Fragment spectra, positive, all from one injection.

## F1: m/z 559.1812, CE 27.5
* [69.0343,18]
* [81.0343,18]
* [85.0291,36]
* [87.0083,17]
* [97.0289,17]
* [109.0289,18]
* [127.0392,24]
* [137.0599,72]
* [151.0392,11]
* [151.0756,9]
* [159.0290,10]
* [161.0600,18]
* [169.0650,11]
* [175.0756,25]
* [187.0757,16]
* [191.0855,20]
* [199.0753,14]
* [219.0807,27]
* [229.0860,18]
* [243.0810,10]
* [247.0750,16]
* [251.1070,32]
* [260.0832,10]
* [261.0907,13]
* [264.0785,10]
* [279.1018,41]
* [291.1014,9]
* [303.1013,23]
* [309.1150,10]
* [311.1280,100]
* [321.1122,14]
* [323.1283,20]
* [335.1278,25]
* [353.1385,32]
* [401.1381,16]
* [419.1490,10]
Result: Composition C28H31O12+; not identified further. (p = 0.96).

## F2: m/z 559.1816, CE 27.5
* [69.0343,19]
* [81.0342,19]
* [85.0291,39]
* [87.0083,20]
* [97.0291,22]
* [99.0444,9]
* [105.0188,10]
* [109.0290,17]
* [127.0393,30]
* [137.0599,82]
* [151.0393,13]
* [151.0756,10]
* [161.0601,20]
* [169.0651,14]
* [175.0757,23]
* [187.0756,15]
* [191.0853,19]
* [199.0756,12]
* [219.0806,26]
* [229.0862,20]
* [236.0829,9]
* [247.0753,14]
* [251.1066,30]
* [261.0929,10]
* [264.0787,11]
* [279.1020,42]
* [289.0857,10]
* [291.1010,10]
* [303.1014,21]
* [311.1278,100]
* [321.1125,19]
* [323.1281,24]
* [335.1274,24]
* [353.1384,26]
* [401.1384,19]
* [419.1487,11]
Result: Composition C28H31O12+; not identified further. (p = 0.96).

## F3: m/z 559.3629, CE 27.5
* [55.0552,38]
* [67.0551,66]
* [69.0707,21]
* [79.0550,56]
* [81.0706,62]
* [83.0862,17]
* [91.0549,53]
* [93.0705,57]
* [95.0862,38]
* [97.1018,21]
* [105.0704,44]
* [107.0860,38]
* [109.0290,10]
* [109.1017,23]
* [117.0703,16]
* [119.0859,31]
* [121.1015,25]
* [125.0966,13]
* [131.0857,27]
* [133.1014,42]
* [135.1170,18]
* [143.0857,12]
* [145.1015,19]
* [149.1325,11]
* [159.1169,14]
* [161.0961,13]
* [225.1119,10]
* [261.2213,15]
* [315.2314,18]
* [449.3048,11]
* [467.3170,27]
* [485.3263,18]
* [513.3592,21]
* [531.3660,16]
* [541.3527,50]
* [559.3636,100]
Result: Composition C33H51O7+; not identified further. (p = 0.95).

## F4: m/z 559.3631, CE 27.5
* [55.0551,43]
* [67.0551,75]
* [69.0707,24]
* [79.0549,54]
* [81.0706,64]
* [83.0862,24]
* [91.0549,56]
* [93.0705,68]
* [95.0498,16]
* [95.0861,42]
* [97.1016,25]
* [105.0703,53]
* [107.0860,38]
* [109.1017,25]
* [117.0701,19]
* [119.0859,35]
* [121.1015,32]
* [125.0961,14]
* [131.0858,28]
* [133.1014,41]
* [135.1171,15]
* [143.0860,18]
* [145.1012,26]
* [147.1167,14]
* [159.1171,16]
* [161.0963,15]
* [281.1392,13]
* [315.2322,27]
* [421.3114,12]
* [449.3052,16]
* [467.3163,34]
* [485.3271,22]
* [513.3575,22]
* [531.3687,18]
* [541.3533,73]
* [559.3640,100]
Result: Composition C33H51O7+; not identified further. (p = 0.95).

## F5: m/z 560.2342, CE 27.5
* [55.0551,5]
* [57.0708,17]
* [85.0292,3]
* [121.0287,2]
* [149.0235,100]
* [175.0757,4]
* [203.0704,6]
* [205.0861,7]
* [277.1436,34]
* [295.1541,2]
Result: Likely formula C25H34O13 ([M+NH4]+, ion C25H38NO13+). (p = 0.98).

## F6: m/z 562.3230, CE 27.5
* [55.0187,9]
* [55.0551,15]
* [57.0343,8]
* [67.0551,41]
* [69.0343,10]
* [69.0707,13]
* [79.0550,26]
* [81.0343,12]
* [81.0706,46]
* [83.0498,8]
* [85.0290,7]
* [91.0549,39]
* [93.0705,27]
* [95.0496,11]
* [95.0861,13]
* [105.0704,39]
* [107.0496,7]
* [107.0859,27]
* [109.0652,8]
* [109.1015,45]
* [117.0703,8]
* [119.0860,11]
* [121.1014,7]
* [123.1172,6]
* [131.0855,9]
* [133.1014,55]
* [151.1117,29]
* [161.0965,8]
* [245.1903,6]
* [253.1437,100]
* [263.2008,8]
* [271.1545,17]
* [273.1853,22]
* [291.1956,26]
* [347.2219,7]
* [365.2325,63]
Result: Likely formula C27H44O11 ([M+NH4]+, ion C27H48NO11+). (p = 0.99).

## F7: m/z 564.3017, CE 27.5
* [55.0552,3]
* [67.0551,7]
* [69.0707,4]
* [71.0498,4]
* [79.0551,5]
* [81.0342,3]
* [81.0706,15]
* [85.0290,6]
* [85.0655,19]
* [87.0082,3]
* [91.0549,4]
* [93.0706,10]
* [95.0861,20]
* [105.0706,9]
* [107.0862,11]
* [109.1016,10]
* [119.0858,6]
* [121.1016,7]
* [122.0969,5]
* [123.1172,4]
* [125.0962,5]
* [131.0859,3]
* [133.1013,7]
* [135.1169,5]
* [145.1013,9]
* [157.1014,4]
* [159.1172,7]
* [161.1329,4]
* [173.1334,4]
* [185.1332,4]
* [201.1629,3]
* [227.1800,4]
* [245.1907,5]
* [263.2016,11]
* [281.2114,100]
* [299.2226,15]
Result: Likely formula C26H42O12 ([M+NH4]+, ion C26H46NO12+). (p = 0.98).

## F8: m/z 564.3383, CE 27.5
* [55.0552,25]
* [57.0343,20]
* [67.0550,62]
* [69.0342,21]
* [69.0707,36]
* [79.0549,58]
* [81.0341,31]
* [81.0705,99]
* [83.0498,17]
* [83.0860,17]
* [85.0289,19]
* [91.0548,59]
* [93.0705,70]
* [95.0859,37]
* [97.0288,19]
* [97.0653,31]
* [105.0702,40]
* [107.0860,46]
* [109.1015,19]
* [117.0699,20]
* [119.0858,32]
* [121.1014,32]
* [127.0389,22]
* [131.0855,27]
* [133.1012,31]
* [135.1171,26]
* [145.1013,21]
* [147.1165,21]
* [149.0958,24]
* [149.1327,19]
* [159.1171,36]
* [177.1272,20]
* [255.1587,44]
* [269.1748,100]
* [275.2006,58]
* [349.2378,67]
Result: Likely formula C27H46O11 ([M+NH4]+, ion C27H50NO11+). (p = 0.94).

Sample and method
Study organism: Adiantum capillus-veneris
Acquired on: Q Exactive
Project: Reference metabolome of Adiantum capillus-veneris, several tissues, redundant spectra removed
